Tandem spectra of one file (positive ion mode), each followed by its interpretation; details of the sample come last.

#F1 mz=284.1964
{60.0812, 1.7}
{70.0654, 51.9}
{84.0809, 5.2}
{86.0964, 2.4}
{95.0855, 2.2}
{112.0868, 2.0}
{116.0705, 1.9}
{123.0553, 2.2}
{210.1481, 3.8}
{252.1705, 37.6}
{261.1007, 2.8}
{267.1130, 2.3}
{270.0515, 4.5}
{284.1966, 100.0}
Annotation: Formula only (level 4): C14H25N3O3, [M+H]+. Elutes at 2.9 min.

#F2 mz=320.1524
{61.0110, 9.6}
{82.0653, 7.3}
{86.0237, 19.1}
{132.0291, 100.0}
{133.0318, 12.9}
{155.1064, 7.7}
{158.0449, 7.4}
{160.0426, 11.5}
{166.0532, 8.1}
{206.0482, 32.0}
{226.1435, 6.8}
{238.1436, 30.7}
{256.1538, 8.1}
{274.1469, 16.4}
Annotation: C14H26NO5S+; most likely C14H25NO5S as [M+H]+. No structure assigned. Likely class: Carboxylic acids and derivatives. Elutes at 3.3 min.
Structure candidates for C14H25NO5S [M+H]+, most likely first: 0.17 CCCCCC(=O)CC(NC(CCSC)C(=O)O)C(=O)O (in silico); 0.83 other

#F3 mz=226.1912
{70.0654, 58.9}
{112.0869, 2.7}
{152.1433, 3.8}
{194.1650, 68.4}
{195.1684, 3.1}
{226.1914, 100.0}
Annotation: C12H24N3O+; most likely C12H23N3O as [M+H]+. No structure assigned. Elutes at 3.4 min.

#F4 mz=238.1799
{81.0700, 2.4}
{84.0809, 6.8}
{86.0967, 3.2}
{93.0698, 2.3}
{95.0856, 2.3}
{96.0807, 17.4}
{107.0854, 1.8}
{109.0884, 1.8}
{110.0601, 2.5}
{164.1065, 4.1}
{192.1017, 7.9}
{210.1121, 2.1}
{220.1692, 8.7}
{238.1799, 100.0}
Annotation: Ion formula C14H24NO2+; adduct and structure open. Elutes at 3.1 min.

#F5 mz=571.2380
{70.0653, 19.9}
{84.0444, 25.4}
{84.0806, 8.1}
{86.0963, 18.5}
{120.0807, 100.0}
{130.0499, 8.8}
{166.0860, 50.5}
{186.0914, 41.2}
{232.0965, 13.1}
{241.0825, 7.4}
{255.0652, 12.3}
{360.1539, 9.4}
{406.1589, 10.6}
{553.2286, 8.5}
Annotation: C28H35N4O9+; most likely C28H34N4O9 as [M+H]+. No structure assigned. Likely class: Carboxylic acids and derivatives. Elutes at 3.4 min.

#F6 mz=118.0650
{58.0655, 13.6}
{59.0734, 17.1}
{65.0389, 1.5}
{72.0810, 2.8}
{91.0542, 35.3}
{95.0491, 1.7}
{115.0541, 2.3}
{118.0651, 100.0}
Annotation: Ion formula C8H8N+; adduct and structure open. Likely class: Indoles and derivatives. Elutes at 3.0 min.

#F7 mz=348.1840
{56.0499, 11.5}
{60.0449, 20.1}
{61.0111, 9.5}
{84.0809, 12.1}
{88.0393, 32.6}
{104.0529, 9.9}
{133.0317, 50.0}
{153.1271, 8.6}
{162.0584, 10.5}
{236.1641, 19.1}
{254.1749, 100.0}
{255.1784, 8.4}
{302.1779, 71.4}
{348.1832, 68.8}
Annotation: C16H30NO5S+; most likely C16H29NO5S as [M+H]+. No structure assigned. Likely class: Carboxylic acids and derivatives. Elutes at 3.1 min.
Structure candidates for C16H29NO5S [M+H]+, most likely first: 0.14 CSCCC(NC(=O)CCCCCCCCCC(=O)O)C(=O)O (in silico); 0.86 other

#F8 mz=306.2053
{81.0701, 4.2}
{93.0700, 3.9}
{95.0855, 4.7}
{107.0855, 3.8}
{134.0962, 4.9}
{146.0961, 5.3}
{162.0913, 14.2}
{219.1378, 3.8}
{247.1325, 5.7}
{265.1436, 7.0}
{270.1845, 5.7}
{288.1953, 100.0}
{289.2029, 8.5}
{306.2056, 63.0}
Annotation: Ion formula C18H28NO3+; adduct and structure open. Elutes at 3.4 min.

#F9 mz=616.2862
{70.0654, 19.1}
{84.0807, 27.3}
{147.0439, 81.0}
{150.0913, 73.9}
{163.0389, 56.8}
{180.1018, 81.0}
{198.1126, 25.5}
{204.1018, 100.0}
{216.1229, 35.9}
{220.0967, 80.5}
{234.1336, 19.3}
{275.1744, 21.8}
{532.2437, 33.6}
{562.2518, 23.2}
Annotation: C31H42N3O10+; most likely C31H41N3O10 as [M+H]+. No structure assigned. Elutes at 2.8 min.
Structure candidates for C31H41N3O10 [M+H]+, most likely first: 0.12 O=C(C=Cc1ccc(O)cc1)NCCCN(CCCCNCC(=O)C(O)C(O)C(O)CO)C(=O)C=Cc1ccc(O)c(O)c1 (in silico); 0.88 other

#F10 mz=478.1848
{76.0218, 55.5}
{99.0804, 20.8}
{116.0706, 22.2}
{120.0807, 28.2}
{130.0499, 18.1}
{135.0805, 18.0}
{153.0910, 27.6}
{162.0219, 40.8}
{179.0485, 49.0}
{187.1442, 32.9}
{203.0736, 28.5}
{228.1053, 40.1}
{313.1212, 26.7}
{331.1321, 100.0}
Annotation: C19H32N3O9S+; most likely C19H31N3O9S as [M+H]+. No structure assigned. Likely class: Carboxylic acids and derivatives. Elutes at 3.1 min.
Structure candidates for C19H31N3O9S [M+H]+, most likely first: 0.05 CCCCCC(=O)C(CC(=O)O)SCC(NC(=O)CCC(N)C(=O)O)C(=O)NCC(=O)O (in silico); 0.04 NC(CCC(=O)NC(CSC1CC(=O)OC1CCCCCO)C(=O)NCC(=O)O)C(=O)O (in silico); 0.03 CCCCCC(=O)CC(SCC(NC(=O)CCC(N)C(=O)O)C(=O)NCC(=O)O)C(=O)O (in silico); 0.88 other

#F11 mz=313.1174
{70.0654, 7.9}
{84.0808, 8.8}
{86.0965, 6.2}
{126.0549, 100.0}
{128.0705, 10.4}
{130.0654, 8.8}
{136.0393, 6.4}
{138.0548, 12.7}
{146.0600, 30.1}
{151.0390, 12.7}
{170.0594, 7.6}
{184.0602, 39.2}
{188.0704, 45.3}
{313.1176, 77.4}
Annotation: C17H17N2O4+; most likely C17H16N2O4 as [M+H]+. No structure assigned. Elutes at 2.8 min.
Structure candidates for C17H16N2O4 [M+H]+, most likely first: 0.50 Calipyridone C, Cc1cc(O)cc(=O)n1C(Cc1c[nH]c2ccccc12)C(=O)O; 0.03 2-(2,6-dihydroxyanilino)-3-(1H-indol-3-yl)propanoic acid, O=C(O)C(Cc1c[nH]c2ccccc12)Nc1c(O)cccc1O; 0.47 other

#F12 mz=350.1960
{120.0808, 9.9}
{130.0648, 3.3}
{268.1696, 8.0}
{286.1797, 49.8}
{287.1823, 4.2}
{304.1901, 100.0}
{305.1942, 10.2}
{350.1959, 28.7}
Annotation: C19H28NO5+; most likely C19H27NO5 as [M+H]+. No structure assigned. Likely class: Carboxylic acids and derivatives. Elutes at 3.4 min.

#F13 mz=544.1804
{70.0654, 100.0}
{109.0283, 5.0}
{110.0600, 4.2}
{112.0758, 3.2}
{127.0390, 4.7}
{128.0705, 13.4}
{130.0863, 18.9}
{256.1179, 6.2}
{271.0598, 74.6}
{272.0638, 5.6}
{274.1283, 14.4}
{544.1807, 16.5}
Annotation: Ion formula C27H30NO11+; adduct and structure open. Elutes at 3.1 min.

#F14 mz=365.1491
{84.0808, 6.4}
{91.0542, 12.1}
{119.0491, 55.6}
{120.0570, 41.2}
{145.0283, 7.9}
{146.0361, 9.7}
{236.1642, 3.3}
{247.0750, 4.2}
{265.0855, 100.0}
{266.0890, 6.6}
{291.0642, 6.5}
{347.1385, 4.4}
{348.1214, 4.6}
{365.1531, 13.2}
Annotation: Formula only (level 4): C21H20N2O4, [M+H]+. Elutes at 2.7 min.

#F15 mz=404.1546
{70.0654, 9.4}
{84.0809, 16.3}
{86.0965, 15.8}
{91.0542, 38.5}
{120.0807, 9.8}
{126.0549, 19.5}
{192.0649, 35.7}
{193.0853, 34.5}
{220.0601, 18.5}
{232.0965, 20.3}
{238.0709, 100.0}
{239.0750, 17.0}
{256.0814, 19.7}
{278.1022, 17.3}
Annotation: Best ion formula, uncertain: C17H26NO10+. Elutes at 2.7 min.

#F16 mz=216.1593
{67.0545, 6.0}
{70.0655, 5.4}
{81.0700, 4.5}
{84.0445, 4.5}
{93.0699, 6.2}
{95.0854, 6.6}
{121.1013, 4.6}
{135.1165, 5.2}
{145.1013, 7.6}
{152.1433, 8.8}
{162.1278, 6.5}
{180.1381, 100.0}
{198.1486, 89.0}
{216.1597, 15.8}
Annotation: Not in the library, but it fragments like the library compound (CC(O)CNCCCCCC(=O)O) offset by +26.0157 = +C2H2. That gives C11H21NO3 ([M+H]+). The link is tentative. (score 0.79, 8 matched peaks). Elutes at 2.6 min.

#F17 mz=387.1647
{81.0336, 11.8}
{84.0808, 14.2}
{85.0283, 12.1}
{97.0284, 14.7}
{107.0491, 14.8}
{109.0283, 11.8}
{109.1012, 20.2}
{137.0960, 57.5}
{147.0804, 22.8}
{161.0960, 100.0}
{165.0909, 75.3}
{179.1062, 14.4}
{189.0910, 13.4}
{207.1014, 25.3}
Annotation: Ion C18H27O9+; neutral C18H26O9, RDBE 6; structure open. Elutes at 2.8 min.

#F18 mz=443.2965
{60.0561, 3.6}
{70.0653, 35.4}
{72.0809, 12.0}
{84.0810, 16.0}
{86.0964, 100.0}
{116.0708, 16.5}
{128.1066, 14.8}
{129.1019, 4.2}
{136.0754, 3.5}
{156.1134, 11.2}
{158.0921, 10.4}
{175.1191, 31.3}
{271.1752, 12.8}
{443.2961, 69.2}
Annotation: C20H39N6O5+; most likely C20H38N6O5 as [M+H]+. No structure assigned. Elutes at 2.7 min.
Structure candidates for C20H38N6O5 [M+H]+, most likely first: 0.30 Leupeptin acid, CC(=O)NC(CC(C)C)C(=O)NC(CC(C)C)C(=O)NC(CCCN=C(N)N)C(=O)O; 0.70 other

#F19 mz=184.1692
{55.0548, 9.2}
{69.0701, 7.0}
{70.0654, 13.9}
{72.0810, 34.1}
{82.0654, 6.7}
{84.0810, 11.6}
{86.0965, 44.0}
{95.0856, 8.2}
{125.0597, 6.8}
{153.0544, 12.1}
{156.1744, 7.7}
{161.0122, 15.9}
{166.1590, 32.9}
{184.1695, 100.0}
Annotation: Ion formula C11H22NO+; adduct and structure open. Elutes at 2.7 min.

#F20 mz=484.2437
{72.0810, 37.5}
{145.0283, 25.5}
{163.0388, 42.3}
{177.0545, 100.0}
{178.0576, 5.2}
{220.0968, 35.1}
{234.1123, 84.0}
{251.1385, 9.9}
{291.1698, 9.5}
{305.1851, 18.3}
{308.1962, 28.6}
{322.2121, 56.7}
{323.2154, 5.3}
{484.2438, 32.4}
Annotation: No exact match. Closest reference: Coumaroyl,Caffeoyl-spermidine, O=C(C=Cc1ccc(O)c(O)c1)NCCCCNCCCNC(=O)C=Cc1ccc(O)cc1 ([M+H]+ 454.2336), shifted by +30.0106 (+CH2O). That gives C26H33N3O6 ([M+H]+). The link is tentative. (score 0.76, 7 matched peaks). Elutes at 2.9 min.

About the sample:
Source given for the study: C57BL/6N
Mass spectrometer: Q Exactive
Study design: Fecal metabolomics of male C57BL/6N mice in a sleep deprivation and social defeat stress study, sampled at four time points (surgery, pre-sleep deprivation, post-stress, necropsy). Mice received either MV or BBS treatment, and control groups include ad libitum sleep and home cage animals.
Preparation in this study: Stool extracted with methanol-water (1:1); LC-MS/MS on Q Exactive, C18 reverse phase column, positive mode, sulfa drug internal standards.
Extract: methanol-water (1:1)
Time: pre sleep deprivation
Material: control food
Latitude and longitude as deposited: 42.06 N, 87.67 W
Method: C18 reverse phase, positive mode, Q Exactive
Project: ONR Primary - Stool
